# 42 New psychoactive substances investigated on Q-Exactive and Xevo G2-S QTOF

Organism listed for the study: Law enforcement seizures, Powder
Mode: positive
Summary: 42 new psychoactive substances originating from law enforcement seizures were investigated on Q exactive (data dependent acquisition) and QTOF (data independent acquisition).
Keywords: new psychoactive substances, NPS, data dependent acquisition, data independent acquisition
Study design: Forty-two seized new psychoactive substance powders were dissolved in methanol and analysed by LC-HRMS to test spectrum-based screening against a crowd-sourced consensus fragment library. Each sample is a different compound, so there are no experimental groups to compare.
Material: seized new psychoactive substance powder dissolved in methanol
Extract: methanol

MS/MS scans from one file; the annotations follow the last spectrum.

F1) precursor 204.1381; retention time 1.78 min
204.138;43.8 [precursor]
200.774;3.2
174.101;4.3
173.096;37.3 [C12H13O+ loss of CH5N]
167.109;5.4
149.025;12.5
146.069;8.1
145.103;6.6 [C11H13+ loss of C2H5NO]
145.065;100.0 [C10H9O+ loss of C3H9N]
131.087;15.8 [C10H11+ loss of C3H7NO]
117.072;3.0
116.054;3.1
91.055;3.3
90.978;3.5
87.046;41.1
71.062;16.7
71.058;3.5
F2) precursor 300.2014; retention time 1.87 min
283.174;80.7 [C12H27O7+ loss of NH3]
133.086;52.5 [C6H13O3+]
132.023;7.1
89.060;100.0 [C4H9O2+]
50.011;5.7
F3) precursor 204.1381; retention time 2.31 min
204.138;43.8 [precursor]
197.983;3.2
174.101;3.8
173.096;48.8 [C12H13O+ loss of CH5N]
149.026;5.5
146.070;16.5
145.102;3.9
145.065;100.0 [C10H9O+ loss of C3H9N]
132.091;3.2
131.086;23.9 [C10H11+ loss of C3H7NO]
116.054;4.9
92.119;4.9
90.978;3.8
87.045;40.6
72.956;2.7
71.061;10.4
F4) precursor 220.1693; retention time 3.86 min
220.170;58.7 [precursor]
190.134;17.6
189.127;100.0 [C13H17O+ loss of CH5N]
162.101;7.3
161.096;55.1 [C11H13O+ loss of C3H9N]
159.119;4.7 [C12H15+ loss of C2H7NO]
157.103;26.1 [C12H13+ loss of C2H9NO]
132.091;6.8
131.085;65.7 [C10H11+ loss of C4H11NO]
129.982;3.6
129.071;7.2
111.969;5.9
105.040;3.7
90.978;37.7
87.045;26.9
63.040;3.4
F5) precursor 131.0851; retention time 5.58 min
131.086;100.0 [precursor]
129.070;5.9
117.067;0.9
116.062;7.0
115.056;1.6 [C9H7+ loss of CH4]
103.055;0.8
92.059;1.3
91.055;22.2 [C7H7+ loss of C3H4]
88.077;1.0
F6) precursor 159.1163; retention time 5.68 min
159.117;26.8 [precursor]
132.089;25.4
131.085;100.0 [C10H11+ loss of C2H4]
118.073;4.6
117.070;21.7 [C9H9+ loss of C3H6]
91.055;3.5
72.082;2.7
F7) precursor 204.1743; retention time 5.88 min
204.175;67.8 [precursor]
160.120;23.1
159.117;100.0 [C12H15+ loss of C2H7N]
149.024;3.5
132.090;6.2
131.086;74.8 [C10H11+ loss of C4H11N]
118.921;2.5
117.071;16.0 [C9H9+ loss of C5H13N]
116.054;5.5
101.021;2.4
87.045;27.9
72.082;2.7
71.062;3.9
F8) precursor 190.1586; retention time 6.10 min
190.159;24.5 [precursor]
166.981;5.5
164.983;2.8
160.120;15.3
159.117;100.0 [C12H15+ loss of CH5N]
151.035;2.7
146.030;9.4
132.089;7.8
131.086;62.6 [C10H11+ loss of C3H9N]
128.019;46.4
117.070;13.2 [C9H9+ loss of C4H11N]
110.009;7.1
100.025;6.6
86.993;3.6
82.014;3.7
F9) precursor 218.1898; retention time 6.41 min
218.190;67.6 [precursor]
160.120;18.5
159.117;100.0 [C12H15+ loss of C3H9N]
132.091;8.7
131.086;86.9 [C10H11+ loss of C5H13N]
117.070;15.2 [C9H9+]
60.082;2.3
F10) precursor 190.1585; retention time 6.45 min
190.159;20.2 [precursor]
166.981;9.8
164.983;5.0
160.120;14.2
159.117;100.0 [C12H15+ loss of CH5N]
159.091;2.0
151.036;5.1
146.030;16.7
132.089;6.1
131.086;63.7 [C10H11+ loss of C3H9N]
128.019;80.0
124.960;3.6
122.963;2.0
118.035;4.4
117.070;12.8 [C9H9+ loss of C4H11N]
110.010;12.0
105.004;8.1
100.025;15.9
86.993;8.1
82.015;7.4
68.983;4.7
F11) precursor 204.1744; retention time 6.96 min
204.175;29.3 [precursor]
174.138;15.1
174.124;3.9
173.132;100.0 [C13H17+ loss of CH5N]
145.101;68.3 [C11H13+ loss of C3H9N]
131.086;25.5 [C10H11+ loss of C4H11N]
116.054;3.8
101.090;3.4
87.045;31.7
71.062;5.6
F12) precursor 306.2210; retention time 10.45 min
306.221;24.1 [precursor]
171.119;5.4 [C13H15+]
159.117;16.3 [C12H15+]
132.091;12.6
131.086;100.0 [C10H11+]
117.071;2.0
92.117;2.4
91.055;2.9
F13) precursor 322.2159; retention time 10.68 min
292.183;20.1
291.174;100.0 [C21H23O+ loss of CH5N]
267.749;5.2
157.102;17.3 [C12H13+]
155.087;8.7 [C12H11+]
147.082;19.1 [C10H11O+]
132.090;8.9
131.086;71.7 [C10H11+]
123.139;5.1
84.961;5.2
F14) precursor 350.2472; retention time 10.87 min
350.248;48.0 [precursor]
333.239;13.0
332.238;46.7 [C24H30N+ loss of H2O]
318.965;2.1
174.128;18.0 [C12H16N+]
160.120;16.9
159.117;96.9 [C12H15+]
157.103;3.1
132.091;9.3
131.086;100.0 [C10H11+]
129.071;3.9
117.070;23.2 [C9H9+]
F15) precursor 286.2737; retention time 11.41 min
286.275;33.5 [precursor]
269.267;21.5
269.098;2.5
268.263;100.0 [C17H34NO+ loss of H2O]
268.096;10.9
254.950;2.2
253.070;4.8
100.076;25.6 [C5H10NO+]
92.115;2.6
86.061;16.1 [C4H8NO+]
67.042;2.1
67.014;2.0
58.066;2.1
57.071;7.2 [C4H9+]
F16) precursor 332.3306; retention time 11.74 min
332.331;100.0 [precursor]
265.966;12.6
241.274;3.1
240.269;27.1 [C16H34N+ loss of C7H8]
213.112;2.8
197.976;8.0
169.215;2.9
158.966;3.4
152.070;3.1
129.988;68.7
128.955;3.8
98.985;3.7
92.118;3.9
92.059;3.9
91.055;79.3 [C7H7+]
90.978;16.2
66.895;2.6
62.983;23.6
58.066;29.0 [C3H8N+]
57.071;2.6
F17) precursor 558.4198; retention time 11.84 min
542.408;4.6
541.402;15.4
468.743;4.1
433.976;3.9
415.258;6.1 [C18H39O10+]
355.157;13.8
327.209;5.3
259.230;7.3
215.203;6.4 [C13H27O2+]
177.115;17.5
133.086;34.6 [C6H13O3+]
117.092;4.2 [C6H13O2+]
92.120;3.7
92.115;10.0
90.978;6.9
90.065;3.3
89.060;100.0 [C4H9O2+]
87.045;6.1 [C4H7O2+]
85.103;17.5 [C6H13+]
85.098;3.6
80.949;3.8
73.066;5.0 [C4H9O+]
71.086;29.6 [C5H11+]
69.071;3.0 [C5H9+]
67.891;2.6
59.050;3.5
57.071;14.8 [C4H9+]

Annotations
F1 (204.1381): Ion formula C13H18NO+; adduct and structure open.
F2 (300.2014): Ion formula C12H30NO7+; adduct and structure open.
Structure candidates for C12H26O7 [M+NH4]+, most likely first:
  Hexaethylene glycol, OCCOCCOCCOCCOCCOCCO, p=0.32
  none of these, p=0.68
F3 (204.1381): Ion formula C13H18NO+; adduct and structure open.
F4 (220.1693): Ion formula C14H22NO+; adduct and structure open.
F5 (131.0851): Ion formula C10H11+; adduct and structure open. Likely class: Benzene and substituted derivatives.
F6 (159.1163): Ion formula C12H15+; adduct and structure open.
F7 (204.1743): Ion formula C14H22N+; adduct and structure open.
F8 (190.1586): Ion formula C13H20N+; adduct and structure open.
F9 (218.1898): Ion formula C15H24N+; adduct and structure open.
F10 (190.1585): Ion formula C13H20N+; adduct and structure open.
F11 (204.1744): Ion formula C14H22N+; adduct and structure open.
F12 (306.2210): Ion formula probably C22H28N+.
F13 (322.2159): Formula only (level 4): C22H27NO, [M+H]+.
F14 (350.2472): Ion C24H32NO+, likely [M+H]+ of C24H31NO; structure open.
Structure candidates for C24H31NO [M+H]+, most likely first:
  CC(C(O)c1ccc2c(c1)CCC2)N1CCC(Cc2ccccc2)CC1, p=0.30
  CC(Cc1ccc2c(c1)CCC2)NCC(O)c1ccc2c(c1)CCCC2 (in silico), p=0.03
  none of these, p=0.67
F15 (286.2737): Ion C17H36NO2+, likely [M+H]+ of C17H35NO2; structure open.
F16 (332.3306): Benzyl-dimethyl-tetradecylammonium, CCCCCCCCCCCCCC[N+](C)(C)Cc1ccccc1 or a close isomer (C23H42N, [M]+). Likely class: Benzene and substituted derivatives.
Structure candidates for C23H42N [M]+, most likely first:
  Benzyl-dimethyl-tetradecylammonium, CCCCCCCCCCCCCC[N+](C)(C)Cc1ccccc1, p=0.44
  none of these, p=0.56
F17 (558.4198): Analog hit: Polidocanol | CCCCCCCCCCCCOCCOCCOCCOCCOCCOCCOCCOCCOCCO | [M+NH4]+ | delta -42.0470 | -C3H6. (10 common, 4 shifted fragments) Formula C27H56O10, [M+NH4]+. The link is tentative.
